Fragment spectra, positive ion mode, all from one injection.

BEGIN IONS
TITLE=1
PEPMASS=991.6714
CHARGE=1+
60.0811 43 C3H10N+
86.0964 151 C5H12N+
104.1069 999 C5H14NO+
124.9995 45 C2H6O4P+
184.0731 933 C5H15NO4P+
478.3280 87 C24H49NO6P+
496.3395 356 C24H51NO7P+
497.3454 60
END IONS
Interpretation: Ion formula C48H101N2O14P2+; adduct and structure open. Estimated probability 0.98. It comes off at 6.3 min.

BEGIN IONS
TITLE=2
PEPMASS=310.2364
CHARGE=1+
55.0547 493 C4H7+
67.0545 777 C5H7+
81.0699 999 C6H9+
83.0856 595 C6H11+
95.0855 433 C7H11+
97.1011 611 C7H13+
111.0804 396 C7H11O+
125.0959 415 C8H13O+
150.1276 451 C10H16N+
292.2267 517 C18H30NO2+
END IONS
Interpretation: Ion formula C18H32NO3+; adduct and structure open. Estimated probability 1.00. It comes off at 6.3 min.

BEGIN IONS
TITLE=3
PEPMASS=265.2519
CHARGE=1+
67.0545 480 C5H7+
69.0701 679 C5H9+
81.0699 809 C6H9+
83.0855 585 C6H11+
95.0854 911 C7H11+
97.1011 527 C7H13+
121.1010 790 C9H13+
135.1167 739 C10H15+
247.2415 499 C18H31+
265.2519 999 C18H33O+ precursor
END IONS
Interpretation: Ion formula C18H33O+; adduct and structure open. Class: Fatty Acyls. Estimated probability 1.00. It comes off at 6.3 min.

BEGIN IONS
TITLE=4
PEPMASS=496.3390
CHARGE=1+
60.0811 52 C3H10N+
86.0964 192 C5H12N+
104.1068 866 C5H14NO+
124.9997 73 C2H6O4P+
184.0731 999 C5H15NO4P+
185.0768 22
478.3281 53 C24H49NO6P+
496.3400 93 C24H51NO7P+ precursor
END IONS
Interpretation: lysophosphatidylcholine; LPC 16:0; C24H50NO7P; [M+H]+. It comes off at 6.3 min.

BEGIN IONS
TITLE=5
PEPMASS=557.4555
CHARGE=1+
67.0545 299 C5H7+
69.0701 220 C5H9+
81.0699 455 C6H9+
95.0854 428 C7H11+
105.0698 251 C8H9+
109.1011 213 C8H13+
119.0854 345 C9H11+
131.0853 179 C10H11+
161.1322 201 C12H17+
557.4556 999 C36H61O4+ precursor
END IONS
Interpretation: Ion formula C36H61O4+; adduct and structure open. Class: Fatty Acyls. Estimated probability 1.00. It comes off at 6.3 min.

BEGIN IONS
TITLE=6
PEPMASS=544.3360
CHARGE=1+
69.0701 80 C5H9+
81.0700 60 C6H9+
83.0856 76 C6H11+
86.0964 362 C5H12N+
95.0853 63 C7H11+
104.1069 79 C5H14NO+
146.9816 999 C2H5NaO4P+
339.2891 310 C21H39O3+
485.2632 356 C23H43NaO7P+
544.3376 121 C26H52NNaO7P+ precursor
END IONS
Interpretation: Lipid LPC 18:1 (C26H52NO7P, [M+Na]+); chains and positions are not fixed. Estimated probability 0.91. It comes off at 6.3 min.

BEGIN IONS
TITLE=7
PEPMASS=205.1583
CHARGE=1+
93.0697 177 C7H9+
107.0854 212 C8H11+
113.9636 269
121.1010 245 C9H13+
131.0852 197 C10H11+
145.1009 316 C11H13+
159.1165 126 C12H15+
161.1324 165 C12H17+
187.1478 963 C14H19+
205.1585 999 C14H21O+ precursor
END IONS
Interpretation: Ion formula C14H21O+; adduct and structure open. Estimated probability 1.00. It comes off at 6.4 min.

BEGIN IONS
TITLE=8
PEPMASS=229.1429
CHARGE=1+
57.0339 129 C3H5O+
67.0545 604 C5H7+
83.0856 97 C6H11+
93.0700 87 C7H9+
109.1011 999 C8H13+
119.0852 92 C9H11+
127.0385 78 C6H7O3+
147.1168 80 C11H15+
173.1172 220 C9H17O3+
229.1424 323 C12H21O4+ precursor
END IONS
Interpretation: Ion C12H21O4+, likely [M+H]+ of C12H20O4; structure open. Estimated probability 0.93. It comes off at 6.4 min.

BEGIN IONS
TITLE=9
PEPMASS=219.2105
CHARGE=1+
81.0699 351 C6H9+
93.0698 360 C7H9+
95.0853 321 C7H11+
107.0854 403 C8H11+
109.1010 185 C8H13+
121.1010 551 C9H13+
135.1166 602 C10H15+
149.1323 451 C11H17+
163.1479 294 C12H19+
219.2105 999 C16H27+ precursor
END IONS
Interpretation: Ion formula C16H27+; adduct and structure open. Estimated probability 1.00. It comes off at 6.4 min.

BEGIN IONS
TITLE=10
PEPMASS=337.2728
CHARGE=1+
67.0545 639 C5H7+
69.0701 478 C5H9+
79.0545 313 C6H7+
81.0700 999 C6H9+
83.0856 386 C6H11+
93.0698 398 C7H9+
95.0854 871 C7H11+
107.0853 316 C8H11+
109.1010 453 C8H13+
337.2743 999 C21H37O3+ precursor
END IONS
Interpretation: Ion formula C21H37O3+; adduct and structure open. Estimated probability 1.00. It comes off at 6.4 min.

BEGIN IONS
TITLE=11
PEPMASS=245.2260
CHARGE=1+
81.0700 190 C6H9+
95.0855 237 C7H11+
107.0854 194 C8H11+
119.0855 189 C9H11+
121.1011 278 C9H13+
133.1011 316 C10H13+
147.1166 226 C11H15+
161.1324 365 C12H17+
175.1480 217 C13H19+
245.2261 999 C18H29+ precursor
END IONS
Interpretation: Ion formula C18H29+; adduct and structure open. Estimated probability 1.00. It comes off at 6.4 min.

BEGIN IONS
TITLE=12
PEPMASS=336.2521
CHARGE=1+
60.0447 221 C2H6NO+
67.0545 286 C5H7+
81.0699 459 C6H9+
93.0697 333 C7H9+
95.0854 433 C7H11+
107.0853 234 C8H11+
109.1011 232 C8H13+
121.1010 274 C9H13+
135.1166 218 C10H15+
336.2533 999 C20H34NO3+ precursor
END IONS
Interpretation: Ion C20H34NO3+, likely [M+H]+ of C20H33NO3; structure open. Estimated probability 0.83. It comes off at 6.5 min.

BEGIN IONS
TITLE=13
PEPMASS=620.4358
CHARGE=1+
57.0703 492 C4H9+
87.0441 216 C4H7O2+
89.0597 999 C4H9O2+
121.0646 312 C8H9O+
133.0858 572 C6H13O3+
147.0801 137 C10H11O+
165.0909 133 C10H13O2+
177.1121 120 C8H17O4+
233.1891 255 C16H25O+
277.2157 362 C18H29O2+
END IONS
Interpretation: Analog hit: Nonoxynol-9 | CCCCCCCCCc1ccc(OCCOCCOCCOCCOCCOCCOCCOCCOCCO)cc1 | [M+NH4]+ | delta -14.0157 | -CH2. Ion C32H62NO10+, neutral C32H58O10. Likely change: one CH2 fewer (demethylated form or lower homolog). The scaffold is a hypothesis. It comes off at 6.5 min.

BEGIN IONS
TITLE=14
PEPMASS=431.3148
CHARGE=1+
85.0647 82
109.1013 99 C8H13+
121.1012 118 C9H13+
147.1167 129 C11H15+
157.1011 206 C12H13+
159.1166 116 C12H15+
253.1947 493 C19H25+
271.2050 999 C19H27O+
355.2628 81
413.3053 260
END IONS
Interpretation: Level 3: related to the [M+H]+ ion of diosgenin, CC1CCC2(OC1)OC1CC3C4CC=C5CC(O)CCC5(C)C4CCC3(C)C1C2C, with +O (+15.9949 Da). So [M+H]+ of C27H42O4. The scaffold is a hypothesis. It comes off at 6.5 min.

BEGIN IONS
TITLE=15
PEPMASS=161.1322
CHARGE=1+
67.0545 88 C5H7+
79.0543 136 C6H7+
81.0699 123 C6H9+
91.0541 270 C7H7+
93.0698 102 C7H9+
95.0854 66 C7H11+
105.0698 244 C8H9+
119.0854 281 C9H11+
133.1010 240 C10H13+
161.1324 999 C12H17+ precursor
END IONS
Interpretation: Ion formula C12H17+; adduct and structure open. Estimated probability 0.99. It comes off at 6.5 min.

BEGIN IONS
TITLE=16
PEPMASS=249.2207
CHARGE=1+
67.0544 274 C5H7+
69.0701 253 C5H9+
71.0856 219 C5H11+
81.0700 354 C6H9+
93.0698 243 C7H9+
95.0855 520 C7H11+
109.1011 305 C8H13+
137.0959 417 C9H13O+
231.2108 194 C17H27+
249.2209 999 C17H29O+ precursor
END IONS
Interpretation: Ion formula C17H29O+; adduct and structure open. Estimated probability 1.00. It comes off at 6.5 min.

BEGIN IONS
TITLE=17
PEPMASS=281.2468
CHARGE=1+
67.0546 476 C5H7+
69.0701 606 C5H9+
81.0699 999 C6H9+
83.0855 402 C6H11+
93.0696 300 C7H9+
95.0854 857 C7H11+
97.1010 460 C7H13+
109.1012 489 C8H13+
121.1010 325 C9H13+
245.2259 321 C18H29+
END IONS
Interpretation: Ion formula C18H33O2+; adduct and structure open. Estimated probability 1.00. It comes off at 6.5 min.

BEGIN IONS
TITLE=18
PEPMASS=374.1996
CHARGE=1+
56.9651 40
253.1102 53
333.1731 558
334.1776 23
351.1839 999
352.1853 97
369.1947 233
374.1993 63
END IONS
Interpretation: No confident match or formula. It comes off at 6.6 min.

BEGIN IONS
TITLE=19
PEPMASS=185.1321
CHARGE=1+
55.0546 90 C4H7+
84.9597 87
93.0698 70 C7H9+
97.1011 126 C7H13+
107.0854 68 C8H11+
117.0697 308 C9H9+
129.0697 284 C10H9+
143.0855 598 C11H11+
157.1009 82 C12H13+
185.1323 999 C14H17+ precursor
END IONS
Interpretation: Ion formula C14H17+; adduct and structure open. Estimated probability 0.98. It comes off at 6.6 min.

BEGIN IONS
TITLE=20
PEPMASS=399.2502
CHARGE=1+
55.0547 302 C4H7+
57.0703 784 C4H9+ (*CCCC)
59.0495 73 C3H7O+
83.0856 373 C6H11+
98.9841 180 H4O4P+
101.0960 484 C6H13O+ (*CCOCCCC)
124.9994 79 C2H6O4P+
143.0103 157 C2H8O5P+
199.0727 999 C6H16O5P+
299.1610 317 C12H28O6P+ (*OP(=O)(OCCOCCCC)OCCOCCCC)
END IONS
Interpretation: [M+H]+ of C18H39O7P: Tri(butoxyethyl)phosphate, CCCCOCCOP(=O)(OCCOCCCC)OCCOCCCC. Estimated probability 0.97. It comes off at 6.6 min.
Ranked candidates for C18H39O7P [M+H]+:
Tri(butoxyethyl)phosphate, CCCCOCCOP(=O)(OCCOCCCC)OCCOCCCC (0.97)
something else (0.03)

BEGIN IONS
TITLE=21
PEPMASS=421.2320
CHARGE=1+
95.0854 18 C7H11+
99.0804 16
107.0851 20 C8H11+
124.0392 25
141.0883 16
146.9816 446 C2H5NaO4P+
203.0436 65 C6H13NaO4P+
221.0544 134 C6H15NaO5P+
321.1433 367 C12H27NaO6P+
421.2317 999 C18H39NaO7P+ precursor
END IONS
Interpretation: Ion C18H39NaO7P+, likely [M+Na]+ of C18H39O7P; structure open. Class: Organic phosphoric acids and derivatives. Estimated probability 0.99. It comes off at 6.6 min.
Ranked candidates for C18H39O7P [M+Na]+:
Tri(butoxyethyl)phosphate, CCCCOCCOP(=O)(OCCOCCCC)OCCOCCCC (0.17)
something else (0.83)

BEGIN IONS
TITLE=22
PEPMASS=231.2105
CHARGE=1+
81.0700 190 C6H9+
91.0541 182 C7H7+
93.0698 289 C7H9+
119.0854 207 C9H11+
133.1010 281 C10H13+
135.1167 197 C10H15+
147.1167 275 C11H15+
149.1324 187 C11H17+
161.1324 259 C12H17+
231.2105 999 C17H27+ precursor
END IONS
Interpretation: Ion formula C17H27+; adduct and structure open. Estimated probability 1.00. Possibly an in-source product of scan 16. It comes off at 6.6 min.

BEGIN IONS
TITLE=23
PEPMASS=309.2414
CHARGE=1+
67.0545 352 C5H7+
69.0701 327 C5H9+
81.0700 623 C6H9+
93.0698 473 C7H9+
95.0855 413 C7H11+
107.0853 260 C8H11+
121.1011 272 C9H13+
147.1168 266 C11H15+
277.2154 999 C18H29O2+
309.2414 329 C19H33O3+ precursor
END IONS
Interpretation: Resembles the [M+H]+ spectrum of FA 18:3;O (m/z 295.2268); the precursor differs by +CH2. That gives C19H32O3 ([M+H]+). Suggests one more CH2 (methylated form or homolog). The link is tentative. It comes off at 6.6 min.

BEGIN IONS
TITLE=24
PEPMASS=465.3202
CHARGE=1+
67.0544 288 C5H7+
71.0858 333 C5H11+
81.0699 346 C6H9+
83.0854 234 C6H11+
95.0853 223 C7H11+
99.0801 305 C6H11O+
107.0855 242 C8H11+
411.2881 340 C27H39O3+
429.2993 999 C27H41O4+
447.3106 263 C27H43O5+
END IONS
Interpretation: Ion formula C27H45O6+; adduct and structure open. Estimated probability 0.97. It comes off at 6.6 min.

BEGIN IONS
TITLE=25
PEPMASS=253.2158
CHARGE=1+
67.0545 326 C5H7+
69.0701 347 C5H9+
81.0700 643 C6H9+
83.0856 216 C6H11+
95.0854 999 C7H11+
97.1011 235 C7H13+
109.1011 578 C8H13+
123.1167 266 C9H15+
217.1949 281 C16H25+
235.2054 260 C16H27O+
END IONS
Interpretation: Ion formula C16H29O2+; adduct and structure open. Class: Fatty Acyls. Estimated probability 1.00. It comes off at 6.6 min.

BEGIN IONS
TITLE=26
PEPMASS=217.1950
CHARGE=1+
95.0855 200 C7H11+
105.0698 130 C8H9+
109.1012 165 C8H13+
119.0855 150 C9H11+
121.1010 238 C9H13+
133.1010 300 C10H13+
135.1165 222 C10H15+
147.1166 285 C11H15+
161.1323 207 C12H17+
217.1949 999 C16H25+ precursor
END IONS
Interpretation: Ion formula C16H25+; adduct and structure open. Estimated probability 1.00. Co-elutes with scan 25, which gives this ion as a fragment: possibly formed in the source. It comes off at 6.6 min.

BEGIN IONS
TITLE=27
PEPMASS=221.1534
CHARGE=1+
67.0545 403 C5H7+
79.0543 370 C6H7+
81.0700 701 C6H9+
93.0698 999 C7H9+
95.0853 582 C7H11+
107.0854 950 C8H11+
119.0856 385 C9H11+
161.1322 583 C12H17+
175.0275 568
221.1538 534 C14H21O2+ precursor
END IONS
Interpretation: Ion formula C14H21O2+; adduct and structure open. Estimated probability 1.00. It comes off at 6.7 min.

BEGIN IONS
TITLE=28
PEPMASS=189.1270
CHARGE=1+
91.0541 999 C7H7+
95.0856 298 C7H11+
97.1013 334 C7H13+
105.0696 583 C8H9+
107.0856 330 C8H11+
119.0854 428 C9H11+
133.1010 891 C10H13+
147.1163 453 C11H15+
149.0233 870
189.1279 921 C13H17O+ precursor
END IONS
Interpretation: Ion formula C13H17O+; adduct and structure open. Estimated probability 1.00. It comes off at 6.7 min.

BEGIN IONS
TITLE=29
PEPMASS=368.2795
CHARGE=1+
60.0448 245 C2H6NO+
67.0545 89 C5H7+
71.0858 70 C5H11+
81.0700 138 C6H9+
88.0392 83 C3H6NO2+
95.0854 117 C7H11+
106.0499 999 C3H8NO3+
109.1011 111 C8H13+
275.1994 66 C18H27O2+
346.3770 73
END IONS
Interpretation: Ion formula C21H38NO4+; adduct and structure open. Class: Carboxylic acids and derivatives. Estimated probability 1.00. It comes off at 6.7 min.

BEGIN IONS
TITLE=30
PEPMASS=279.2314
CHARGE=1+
67.0545 594 C5H7+
71.0857 761 C5H11+
81.0700 999 C6H9+
93.0698 199 C7H9+
95.0854 920 C7H11+
99.0803 626 C6H11O+
109.1011 400 C8H13+
147.1167 585 C11H15+
165.1273 327 C11H17O+
279.2312 697 C18H31O2+ precursor
END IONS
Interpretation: Ion formula C18H31O2+; adduct and structure open. Estimated probability 1.00. It comes off at 6.8 min.

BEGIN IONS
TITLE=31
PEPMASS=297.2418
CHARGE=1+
67.0545 283 C5H7+
71.0857 999 C5H11+
81.0699 473 C6H9+
95.0854 496 C7H11+
97.1011 312 C7H13+
99.0803 883 C6H11O+
147.1167 592 C11H15+
165.1272 231 C11H17O+
261.2207 258 C18H29O+
279.2312 625 C18H31O2+
END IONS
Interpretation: Ion formula C18H33O3+; adduct and structure open. Estimated probability 1.00. It comes off at 6.8 min.

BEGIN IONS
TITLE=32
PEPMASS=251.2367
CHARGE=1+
55.0183 531 C3H3O+
55.0547 392 C4H7+
57.0703 406 C4H9+
67.0545 485 C5H7+
69.0702 512 C5H9+
81.0700 819 C6H9+
95.0854 876 C7H11+
109.1012 440 C8H13+
125.0961 958 C8H13O+
251.2370 999 C17H31O+ precursor
END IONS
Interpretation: Ion formula C17H31O+; adduct and structure open. Estimated probability 1.00. It comes off at 6.8 min.

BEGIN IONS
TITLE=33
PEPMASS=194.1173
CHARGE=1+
58.0656 226 C3H8N+
67.0544 92 C5H7+
71.9522 124
81.0700 176 C6H9+
93.0696 143 C7H9+
95.0854 135 C7H11+
111.9682 129
135.0439 695 C8H7O2+
135.1165 116 C10H15+
194.1171 999 C11H16NO2+ precursor
END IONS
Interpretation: Ion formula C11H16NO2+; adduct and structure open. Estimated probability 1.00. It comes off at 6.8 min.
Ranked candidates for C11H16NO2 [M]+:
(4-carboxyphenyl)methyl-trimethylazanium, C[N+](C)(C)Cc1ccc(C(=O)O)cc1 (0.30)
something else (0.70)

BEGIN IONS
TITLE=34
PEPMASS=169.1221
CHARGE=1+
55.0547 130 C4H7+
57.0703 147 C4H9+
67.0545 133 C5H7+
68.9973 162 C3HO2+
71.0130 701 C3H3O2+
81.0699 223 C6H9+
99.0440 215 C5H7O2+
113.0596 344 C6H9O2+
127.0753 104 C7H11O2+
169.1221 999 C10H17O2+ precursor
END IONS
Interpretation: Ion formula C10H17O2+; adduct and structure open. Estimated probability 1.00. It comes off at 6.8 min.

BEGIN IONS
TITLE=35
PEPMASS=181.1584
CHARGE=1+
67.0545 313 C5H7+
81.0700 888 C6H9+
83.0856 423 C6H11+
93.0698 242 C7H9+
95.0854 466 C7H11+
107.0854 374 C8H11+
116.9718 310
121.1011 468 C9H13+
163.1480 528 C12H19+
181.1584 999 C12H21O+ precursor
END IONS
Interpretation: Ion formula C12H21O+; adduct and structure open. Estimated probability 1.00. It comes off at 6.8 min.

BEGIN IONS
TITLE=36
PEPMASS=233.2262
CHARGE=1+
67.0545 407 C5H7+
81.0700 606 C6H9+
93.0698 363 C7H9+
95.0854 590 C7H11+
107.0854 263 C8H11+
109.1011 240 C8H13+
121.1011 740 C9H13+
135.1167 548 C10H15+
149.1325 358 C11H17+
233.2261 999 C17H29+ precursor
END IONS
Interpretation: Ion formula C17H29+; adduct and structure open. Estimated probability 1.00. It comes off at 6.8 min.

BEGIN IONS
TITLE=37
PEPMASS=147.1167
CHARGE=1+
67.0545 158 C5H7+
79.0543 155 C6H7+
81.0700 97 C6H9+
91.0542 558 C7H7+
93.0698 96 C7H9+
105.0698 767 C8H9+
119.0491 95
119.0854 534 C9H11+
123.9643 438
147.1167 999 C11H15+ precursor
END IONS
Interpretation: Ion formula C11H15+; adduct and structure open. Estimated probability 1.00. It comes off at 6.8 min.

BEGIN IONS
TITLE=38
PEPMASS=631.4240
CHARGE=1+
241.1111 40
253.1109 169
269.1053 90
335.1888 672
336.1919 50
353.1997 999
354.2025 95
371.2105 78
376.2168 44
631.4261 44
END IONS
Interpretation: No annotation. It comes off at 6.8 min.

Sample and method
Source given for the study: C57BL/6N
MS platform: Q Exactive
Preparation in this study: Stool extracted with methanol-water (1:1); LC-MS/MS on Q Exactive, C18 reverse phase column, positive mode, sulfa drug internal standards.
Run details: material: control food; extract: methanol-water (1:1); latitude and longitude as deposited: 42.06 N, 87.67 W; time: post stress; method: C18 reverse phase, positive mode, Q Exactive
Dataset: ONR Primary - Stool
